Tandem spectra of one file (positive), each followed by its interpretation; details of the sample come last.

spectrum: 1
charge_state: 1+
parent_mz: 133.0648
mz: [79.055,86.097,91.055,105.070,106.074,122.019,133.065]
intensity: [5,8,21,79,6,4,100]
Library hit: cinnamaldehyde; C9H8O; [M+H]+; O=CC=Cc1ccccc1. A positional isomer or stereoisomer could give the same spectrum. (Cinnamaldehydes). RT 3.6 min.
Fragment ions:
  m/z 79.055 C6H7+ (piece *c1ccccc1)
  m/z 91.055 C7H7+ benzyl/tropylium
  m/z 105.070 C8H9+ (loss of CO)
  m/z 133.065 C9H9O+ precursor

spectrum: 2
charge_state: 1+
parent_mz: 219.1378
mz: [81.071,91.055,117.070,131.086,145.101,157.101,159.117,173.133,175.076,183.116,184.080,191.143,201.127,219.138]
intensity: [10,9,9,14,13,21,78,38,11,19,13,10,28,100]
Composition C14H19O2+; not identified further. RT 3.6 min.
Fragment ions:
  m/z 81.071 C6H9+ (loss of C8H10O2)
  m/z 91.055 C7H7+ (loss of C7H12O2)
  m/z 117.070 C9H9+ (loss of C5H10O2)
  m/z 131.086 C10H11+ (loss of C4H8O2)
  m/z 145.101 C11H13+ (loss of C3H6O2)
  m/z 157.101 C12H13+ (loss of C2H6O2)
  m/z 159.117 C12H15+ (loss of C2H4O2)
  m/z 173.133 C13H17+ (loss of CH2O2)
  m/z 175.076 C11H11O2+ (loss of C3H8)
  m/z 183.116 C14H15+ (loss of 2 H2O)
  m/z 191.143 C13H19O+ (loss of CO)
  m/z 201.127 C14H17O+ (loss of H2O)
  m/z 219.138 C14H19O2+ precursor

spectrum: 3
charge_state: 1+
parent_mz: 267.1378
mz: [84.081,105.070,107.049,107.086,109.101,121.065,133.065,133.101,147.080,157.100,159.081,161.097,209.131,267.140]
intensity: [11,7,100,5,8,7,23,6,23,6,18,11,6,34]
The ion is best explained as C18H19O2+. RT 3.7 min.
Fragment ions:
  m/z 105.070 C8H9+ (loss of C10H10O2)
  m/z 107.049 C7H7O+ (loss of C11H12O)
  m/z 107.086 C8H11+ (loss of C10H8O2)
  m/z 109.101 C8H13+ (loss of C10H6O2)
  m/z 121.065 C8H9O+ (loss of C10H10O)
  m/z 133.065 C9H9O+ (loss of C9H10O)
  m/z 133.101 C10H13+ (loss of C8H6O2)
  m/z 147.080 C10H11O+ (loss of C8H8O)
  m/z 159.081 C11H11O+ (loss of C7H8O)
  m/z 161.097 C11H13O+ (loss of C7H6O)
  m/z 267.140 C18H19O2+ precursor

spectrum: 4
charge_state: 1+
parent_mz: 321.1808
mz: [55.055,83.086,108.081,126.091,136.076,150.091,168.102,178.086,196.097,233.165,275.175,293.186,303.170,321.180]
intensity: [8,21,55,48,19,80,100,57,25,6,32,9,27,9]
C17H25N2O4+; most likely C17H24N2O4 as [M+H]+. No structure assigned. RT 3.7 min.
Fragment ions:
  m/z 55.055 C4H7+
  m/z 83.086 C6H11+
  m/z 108.081 C7H10N+
  m/z 126.091 C7H12NO+ (loss of C10H13NO3)
  m/z 136.076 C8H10NO+ (loss of C9H15NO3)
  m/z 150.091 C9H12NO+ (loss of C8H13NO3)
  m/z 168.102 C9H14NO2+ (loss of C8H11NO2)
  m/z 178.086 C10H12NO2+ (loss of C7H13NO2)
  m/z 196.097 C10H14NO3+ (loss of C7H11NO)
  m/z 233.165 C14H21N2O+ (loss of C3H4O3)
  m/z 275.175 C16H23N2O2+ (loss of CH2O2)
  m/z 293.186 C16H25N2O3+ (loss of CO)
  m/z 303.170 C17H23N2O3+ (loss of H2O)
  m/z 321.180 C17H25N2O4+ precursor

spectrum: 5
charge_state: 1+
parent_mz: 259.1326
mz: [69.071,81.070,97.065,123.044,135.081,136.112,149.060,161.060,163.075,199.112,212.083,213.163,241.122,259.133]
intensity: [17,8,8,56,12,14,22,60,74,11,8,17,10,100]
Composition C16H19O3+; not identified further. RT 3.7 min.
Fragment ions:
  m/z 69.071 C5H9+ (loss of C11H10O3)
  m/z 81.070 C6H9+ (loss of C10H10O3)
  m/z 97.065 C6H9O+ (loss of C10H10O2)
  m/z 123.044 C7H7O2+ (loss of C9H12O)
  m/z 135.081 C9H11O+ (loss of C7H8O2)
  m/z 149.060 C9H9O2+ (loss of C7H10O)
  m/z 161.060 C10H9O2+ (loss of C6H10O)
  m/z 163.075 C10H11O2+ (loss of C6H8O)
  m/z 199.112 C14H15O+ (loss of C2H4O2)
  m/z 212.083 C14H12O2+•
  m/z 259.133 C16H19O3+ precursor

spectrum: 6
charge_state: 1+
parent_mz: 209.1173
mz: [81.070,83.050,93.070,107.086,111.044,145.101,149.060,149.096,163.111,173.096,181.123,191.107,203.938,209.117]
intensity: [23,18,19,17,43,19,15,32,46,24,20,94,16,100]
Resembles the [M+H-H2O]+ spectrum of 5-(6-Methyl-6-hydroxyheptyl)furan-2(5H)-one (CC(C)(O)CCCCCC1C=CC(=O)O1, m/z 195.1380); the precursor differs by +O -H2. Ion formula C12H17O3+. The scaffold is a hypothesis. RT 3.5 min.
Fragment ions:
  m/z 81.070 C6H9+ (loss of C6H8O3)
  m/z 83.050 C5H7O+ (loss of C7H10O2)
  m/z 93.070 C7H9+ (loss of C5H8O3)
  m/z 107.086 C8H11+ (loss of C4H6O3)
  m/z 111.044 C6H7O2+ (loss of C6H10O)
  m/z 149.060 C9H9O2+ (loss of C3H8O)
  m/z 149.096 C10H13O+ (loss of C2H4O2)
  m/z 163.111 C11H15O+ (loss of CH2O2)
  m/z 173.096 C12H13O+ (loss of 2 H2O)
  m/z 191.107 C12H15O2+ (loss of H2O)
  m/z 209.117 C12H17O3+ precursor

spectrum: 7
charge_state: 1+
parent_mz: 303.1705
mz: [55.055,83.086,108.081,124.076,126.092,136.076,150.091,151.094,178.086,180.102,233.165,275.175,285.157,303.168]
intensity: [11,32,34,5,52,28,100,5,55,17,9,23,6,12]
Composition C17H23N2O3+; not identified further. RT 3.6 min.
Fragment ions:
  m/z 55.055 C4H7+
  m/z 83.086 C6H11+
  m/z 108.081 C7H10N+ (loss of C10H13NO3)
  m/z 124.076 C7H10NO+ (loss of C10H13NO2)
  m/z 126.092 C7H12NO+ (loss of C10H11NO2)
  m/z 136.076 C8H10NO+ (loss of C9H13NO2)
  m/z 150.091 C9H12NO+ (loss of C8H11NO2)
  m/z 178.086 C10H12NO2+ (loss of C7H11NO)
  m/z 180.102 C10H14NO2+ (loss of C7H9NO)
  m/z 233.165 C14H21N2O+ (loss of C3H2O2)
  m/z 275.175 C16H23N2O2+ (loss of CO)
  m/z 303.168 C17H23N2O3+ precursor

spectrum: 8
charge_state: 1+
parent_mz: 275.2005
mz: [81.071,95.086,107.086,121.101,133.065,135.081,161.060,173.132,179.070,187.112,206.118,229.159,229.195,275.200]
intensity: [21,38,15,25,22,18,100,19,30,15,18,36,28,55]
Composition C18H27O2+; not identified further. RT 3.7 min.
Fragment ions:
  m/z 81.071 C6H9+ (loss of C12H18O2)
  m/z 95.086 C7H11+ (loss of C11H16O2)
  m/z 107.086 C8H11+ (loss of C10H16O2)
  m/z 121.101 C9H13+ (loss of C9H14O2)
  m/z 133.065 C9H9O+ (loss of C9H18O)
  m/z 135.081 C9H11O+ (loss of C9H16O)
  m/z 161.060 C10H9O2+ (loss of C8H18)
  m/z 187.112 C13H15O+ (loss of C5H12O)
  m/z 229.159 C16H21O+ (loss of C2H6O)
  m/z 229.195 C17H25+ (loss of CH2O2)
  m/z 275.200 C18H27O2+ precursor

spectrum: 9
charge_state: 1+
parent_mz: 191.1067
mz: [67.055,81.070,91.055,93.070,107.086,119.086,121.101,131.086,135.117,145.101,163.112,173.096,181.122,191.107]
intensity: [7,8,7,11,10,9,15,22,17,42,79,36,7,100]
Composition C12H15O2+; not identified further. RT 3.5 min.
Fragment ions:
  m/z 67.055 C5H7+ (loss of C7H8O2)
  m/z 81.070 C6H9+ (loss of C6H6O2)
  m/z 91.055 C7H7+ (loss of C5H8O2)
  m/z 93.070 C7H9+ (loss of C5H6O2)
  m/z 107.086 C8H11+ (loss of C4H4O2)
  m/z 119.086 C9H11+ (loss of C3H4O2)
  m/z 121.101 C9H13+ (loss of C3H2O2)
  m/z 131.086 C10H11+ (loss of C2H4O2)
  m/z 135.117 C10H15+ (loss of C2O2)
  m/z 145.101 C11H13+ (loss of CH2O2)
  m/z 163.112 C11H15O+ (loss of CO)
  m/z 173.096 C12H13O+ (loss of H2O)
  m/z 191.107 C12H15O2+ precursor

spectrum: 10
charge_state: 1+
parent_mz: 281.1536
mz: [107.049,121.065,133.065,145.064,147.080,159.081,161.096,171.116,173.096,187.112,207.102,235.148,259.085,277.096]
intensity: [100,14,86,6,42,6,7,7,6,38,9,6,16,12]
Composition C19H21O2+; not identified further. RT 3.7 min.
Fragment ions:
  m/z 107.049 C7H7O+ (loss of C12H14O)
  m/z 121.065 C8H9O+ (loss of C11H12O)
  m/z 133.065 C9H9O+ (loss of C10H12O)
  m/z 145.064 C10H9O+ (loss of C9H12O)
  m/z 147.080 C10H11O+ (loss of C9H10O)
  m/z 159.081 C11H11O+ (loss of C8H10O)
  m/z 161.096 C11H13O+ (loss of C8H8O)
  m/z 173.096 C12H13O+ (loss of C7H8O)
  m/z 187.112 C13H15O+ (loss of C6H6O)
  m/z 235.148 C18H19+ (loss of CH2O2)

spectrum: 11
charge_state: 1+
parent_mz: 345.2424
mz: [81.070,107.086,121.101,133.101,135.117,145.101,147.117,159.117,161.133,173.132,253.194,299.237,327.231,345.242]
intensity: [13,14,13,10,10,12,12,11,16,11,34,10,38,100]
Composition C22H33O3+; not identified further. RT 3.5 min.
Fragment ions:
  m/z 81.070 C6H9+
  m/z 107.086 C8H11+
  m/z 121.101 C9H13+
  m/z 133.101 C10H13+
  m/z 135.117 C10H15+
  m/z 145.101 C11H13+
  m/z 147.117 C11H15+ (loss of C11H18O3)
  m/z 159.117 C12H15+ (loss of C10H18O3)
  m/z 161.133 C12H17+ (loss of C10H16O3)
  m/z 173.132 C13H17+ (loss of C9H16O3)
  m/z 253.194 C19H25+ (loss of C3H8O3)
  m/z 299.237 C21H31O+ (loss of CH2O2)
  m/z 327.231 C22H31O2+ (loss of H2O)
  m/z 345.242 C22H33O3+ precursor
Candidates, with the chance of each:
  Dinorhyocholic acid, CC(C(=O)O)C1CCC2C3C(O)C(O)C4CC(O)CCC4(C)C3CCC12C as [M+H-2H2O]+ (17%)
  CC1C(=O)OC2CC3C4CCC5CC6OC6CC5(C)C4CCC3(C)C21 as [M+H]+ (9%)
  CC1C(=O)OC2CC3C4CCC5CC(O)C(O)CC5(C)C4CCC3(C)C21 as [M+H-H2O]+ (7%)
  CC(C(=O)O)C1CCC2C3CC(=O)C45CC4CCC5(C)C3CCC12C as [M+H]+ (4%)
  CC1C(=O)OC2CC3C4CCC5CC(=O)CCC5(C)C4CCC3(C)C21 as [M+H]+ (4%)
  other (59%)

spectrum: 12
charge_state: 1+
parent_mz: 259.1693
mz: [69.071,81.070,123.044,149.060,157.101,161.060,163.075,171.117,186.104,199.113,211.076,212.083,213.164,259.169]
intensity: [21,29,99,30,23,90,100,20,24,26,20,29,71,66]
Composition C17H23O2+; not identified further. RT 3.7 min.
Fragment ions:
  m/z 69.071 C5H9+ (loss of C12H14O2)
  m/z 81.070 C6H9+ (loss of C11H14O2)
  m/z 123.044 C7H7O2+ (loss of C10H16)
  m/z 149.060 C9H9O2+ (loss of C8H14)
  m/z 157.101 C12H13+ (loss of C5H10O2)
  m/z 161.060 C10H9O2+ (loss of C7H14)
  m/z 163.075 C10H11O2+ (loss of C7H12)
  m/z 171.117 C13H15+ (loss of C4H8O2)
  m/z 186.104 C13H14O+•
  m/z 199.113 C14H15O+ (loss of C3H8O)
  m/z 213.164 C16H21+ (loss of CH2O2)
  m/z 259.169 C17H23O2+ precursor

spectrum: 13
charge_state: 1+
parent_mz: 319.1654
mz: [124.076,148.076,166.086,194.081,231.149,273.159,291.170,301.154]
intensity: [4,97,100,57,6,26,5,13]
C17H23N2O4+; most likely C17H22N2O4 as [M+H]+. No structure assigned. RT 3.5 min.
Fragment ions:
  m/z 124.076 C7H10NO+ (loss of C10H13NO3)
  m/z 148.076 C9H10NO+ (loss of C8H13NO3)
  m/z 166.086 C9H12NO2+ (loss of C8H11NO2)
  m/z 194.081 C10H12NO3+ (loss of C7H11NO)
  m/z 231.149 C14H19N2O+ (loss of C3H4O3)
  m/z 273.159 C16H21N2O2+ (loss of CH2O2)
  m/z 291.170 C16H23N2O3+ (loss of CO)
  m/z 301.154 C17H21N2O3+ (loss of H2O)

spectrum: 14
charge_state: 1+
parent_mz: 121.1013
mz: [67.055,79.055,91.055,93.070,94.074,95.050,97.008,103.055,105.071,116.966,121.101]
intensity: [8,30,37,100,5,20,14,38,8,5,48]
Composition C9H13+; not identified further. Possibly formed in the source. RT 3.7 min.
Fragment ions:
  m/z 67.055 C5H7+ (loss of C4H6)
  m/z 79.055 C6H7+ (loss of C3H6)
  m/z 91.055 C7H7+ (loss of C2H6)
  m/z 93.070 C7H9+ (loss of C2H4)
  m/z 105.071 C8H9+ (loss of CH4)
  m/z 121.101 C9H13+ precursor

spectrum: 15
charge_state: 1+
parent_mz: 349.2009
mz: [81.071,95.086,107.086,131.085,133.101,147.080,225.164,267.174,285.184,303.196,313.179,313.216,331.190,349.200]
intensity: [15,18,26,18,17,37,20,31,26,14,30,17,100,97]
Composition C20H29O5+; not identified further. RT 3.6 min.
Fragment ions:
  m/z 81.071 C6H9+
  m/z 95.086 C7H11+
  m/z 107.086 C8H11+
  m/z 131.085 C10H11+
  m/z 133.101 C10H13+
  m/z 147.080 C10H11O+
  m/z 225.164 C17H21+ (loss of C3H8O5)
  m/z 267.174 C19H23O+ (loss of CH6O4)
  m/z 303.196 C19H27O3+ (loss of CH2O2)
  m/z 313.179 C20H25O3+ (loss of 2 H2O)
  m/z 331.190 C20H27O4+ (loss of H2O)
  m/z 349.200 C20H29O5+ precursor

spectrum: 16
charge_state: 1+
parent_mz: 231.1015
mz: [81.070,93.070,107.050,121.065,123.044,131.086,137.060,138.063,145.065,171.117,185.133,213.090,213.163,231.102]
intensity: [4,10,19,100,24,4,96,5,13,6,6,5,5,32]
[M+H]+ of C14H14O3. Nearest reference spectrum Dihydroresveratrol, Oc1ccc(CCc2cc(O)cc(O)c2)cc1; the fit is partial, so an isomer is as likely. Compound class: Phenylpropanoids and polyketides / Stilbenes. RT 3.7 min.
Fragment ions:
  m/z 107.050 C7H7O+ (loss of C7H8O2)
  m/z 121.065 C8H9O+ (loss of C6H6O2)
  m/z 137.060 C8H9O2+ (loss of C6H6O)
  m/z 213.090 C14H13O2+ (loss of H2O)
  m/z 231.102 C14H15O3+ precursor

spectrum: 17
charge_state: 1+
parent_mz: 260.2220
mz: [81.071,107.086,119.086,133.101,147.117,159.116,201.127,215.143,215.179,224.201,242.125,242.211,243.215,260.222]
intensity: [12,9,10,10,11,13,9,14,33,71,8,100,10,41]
C14H30NO3+; most likely C14H29NO3 as [M+H]+. No structure assigned. Class: Fatty Acyls. RT 3.5 min.
Fragment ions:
  m/z 81.071 C6H9+ (loss of C8H21NO3)
  m/z 107.086 C8H11+ (loss of C6H19NO3)
  m/z 119.086 C9H11+ (loss of C5H19NO3)
  m/z 133.101 C10H13+ (loss of C4H17NO3)
  m/z 147.117 C11H15+ (loss of C3H15NO3)
  m/z 224.201 C14H26NO+ (loss of 2 H2O)
  m/z 242.211 C14H28NO2+ (loss of H2O)
  m/z 260.222 C14H30NO3+ precursor

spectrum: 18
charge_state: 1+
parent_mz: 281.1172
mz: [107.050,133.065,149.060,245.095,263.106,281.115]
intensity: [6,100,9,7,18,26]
Composition C18H17O3+; not identified further. Class: Furanoid lignans. RT 3.6 min.
Fragment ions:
  m/z 107.050 C7H7O+ (loss of C11H10O2)
  m/z 133.065 C9H9O+ (loss of C9H8O2)
  m/z 149.060 C9H9O2+ (loss of C9H8O)
  m/z 263.106 C18H15O2+ (loss of H2O)
  m/z 281.115 C18H17O3+ precursor
Candidates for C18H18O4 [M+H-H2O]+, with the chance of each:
  Enterolactone, O=C1OCC(Cc2cccc(O)c2)C1Cc1cccc(O)c1 (30%)
  other (70%)

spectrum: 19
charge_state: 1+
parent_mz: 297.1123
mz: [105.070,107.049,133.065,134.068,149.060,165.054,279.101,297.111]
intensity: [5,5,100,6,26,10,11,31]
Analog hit: Enterolactone | O=C1OCC(Cc2cccc(O)c2)C1Cc1cccc(O)c1 | [M+H-H2O]+ | delta +15.9949 | +O. That gives C18H17O4+. Most simply an extra oxygen (hydroxylated or oxidized form), position undetermined. Treat the relationship as a lead only. RT 3.6 min.
Fragment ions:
  m/z 105.070 C8H9+ (loss of C10H8O4)
  m/z 107.049 C7H7O+ (loss of C11H10O3)
  m/z 133.065 C9H9O+ (loss of C9H8O3)
  m/z 149.060 C9H9O2+ (loss of C9H8O2)
  m/z 165.054 C9H9O3+ (loss of C9H8O)
  m/z 279.101 C18H15O3+ (loss of H2O)
  m/z 297.111 C18H17O4+ precursor

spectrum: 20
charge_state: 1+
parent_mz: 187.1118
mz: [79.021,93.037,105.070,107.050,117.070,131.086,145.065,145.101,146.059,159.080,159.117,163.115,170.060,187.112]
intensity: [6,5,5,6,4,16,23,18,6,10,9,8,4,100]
Composition C13H15O+; not identified further. RT 3.7 min.
Fragment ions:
  m/z 105.070 C8H9+ (loss of C5H6O)
  m/z 107.050 C7H7O+ (loss of C6H8)
  m/z 117.070 C9H9+ (loss of C4H6O)
  m/z 131.086 C10H11+ (loss of C3H4O)
  m/z 145.065 C10H9O+ (loss of C3H6)
  m/z 145.101 C11H13+ (loss of C2H2O)
  m/z 159.080 C11H11O+ (loss of C2H4)
  m/z 159.117 C12H15+ (loss of CO)
  m/z 187.112 C13H15O+ precursor

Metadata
Species: Rattus norvegicus
Mass spectrometer: Q Exactive
Preparation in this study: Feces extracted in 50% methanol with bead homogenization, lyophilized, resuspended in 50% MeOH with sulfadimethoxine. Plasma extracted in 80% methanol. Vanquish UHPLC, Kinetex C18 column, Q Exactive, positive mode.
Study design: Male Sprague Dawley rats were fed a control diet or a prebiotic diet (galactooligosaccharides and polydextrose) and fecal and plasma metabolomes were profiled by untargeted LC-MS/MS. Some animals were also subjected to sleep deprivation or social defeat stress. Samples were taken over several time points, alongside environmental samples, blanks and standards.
Run details: treatment: control diet; strain: Sprague Dawley; method: C18 reverse phase, positive mode, Q Exactive; latitude and longitude as deposited: 42.06 N, 87.67 W; extract: methanol-water methanol-water (1:1); time: time point 2; material: feces
Study: ONR Primary - Stool and Plasma
